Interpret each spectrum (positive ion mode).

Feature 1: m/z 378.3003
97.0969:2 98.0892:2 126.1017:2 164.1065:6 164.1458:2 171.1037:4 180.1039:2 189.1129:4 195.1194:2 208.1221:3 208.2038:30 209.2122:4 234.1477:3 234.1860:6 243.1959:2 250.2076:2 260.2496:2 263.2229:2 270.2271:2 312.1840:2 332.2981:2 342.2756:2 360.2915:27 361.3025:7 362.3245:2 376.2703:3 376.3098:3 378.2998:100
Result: Ion formula probably C23H40NO3+. Elutes at 7.2 min.
Peak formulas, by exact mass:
- 164.1065 = C10H14NO+
- 180.1039 = C10H14NO2+
- 208.2038 = C14H26N+
- 234.1477 = C14H20NO2+
- 234.1860 = C15H24NO+
- 243.1959 = C14H27O3+
- 332.2981 = C22H38NO+
- 342.2756 = C23H36NO+
- 360.2915 = C23H38NO2+
- 378.2998 = C23H40NO3+ precursor

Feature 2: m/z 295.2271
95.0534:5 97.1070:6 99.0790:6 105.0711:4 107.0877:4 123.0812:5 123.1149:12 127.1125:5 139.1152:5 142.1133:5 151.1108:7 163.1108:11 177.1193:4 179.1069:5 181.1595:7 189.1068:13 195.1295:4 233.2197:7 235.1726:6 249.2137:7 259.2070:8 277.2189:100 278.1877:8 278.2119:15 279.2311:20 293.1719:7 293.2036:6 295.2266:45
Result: The ion is C18H31O3+. Elutes at 7.3 min.
Peak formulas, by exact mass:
- 99.0790 = C6H11O+
- 105.0711 = C8H9+
- 123.0812 = C8H11O+
- 127.1125 = C8H15O+
- 151.1108 = C10H15O+
- 163.1108 = C11H15O+
- 179.1069 = C11H15O2+
- 181.1595 = C12H21O+
- 259.2070 = C18H27O+
- 277.2189 = C18H29O2+
- 295.2266 = C18H31O3+ precursor

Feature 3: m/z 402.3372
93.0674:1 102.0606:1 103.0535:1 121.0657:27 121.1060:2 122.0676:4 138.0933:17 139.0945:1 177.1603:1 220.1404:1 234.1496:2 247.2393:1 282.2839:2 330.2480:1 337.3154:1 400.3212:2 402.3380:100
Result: The ion is C26H44NO2+. Class: Phenols. Elutes at 7.5 min.
Peak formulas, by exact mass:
- 103.0535 = C8H7+
- 121.0657 = C8H9O+
- 234.1496 = C14H20NO2+
- 402.3380 = C26H44NO2+ precursor

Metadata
Source: Homo sapiens
MS platform: maXis
Preparation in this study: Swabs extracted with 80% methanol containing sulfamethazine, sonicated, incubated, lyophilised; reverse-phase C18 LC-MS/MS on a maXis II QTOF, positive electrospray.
Run details: method: reverse phase C18, positive ESI, maXis II; material: skin swab; extract: 80% methanol; clinical group: deceased; treatment: decomposition of donor body outdoors
Title: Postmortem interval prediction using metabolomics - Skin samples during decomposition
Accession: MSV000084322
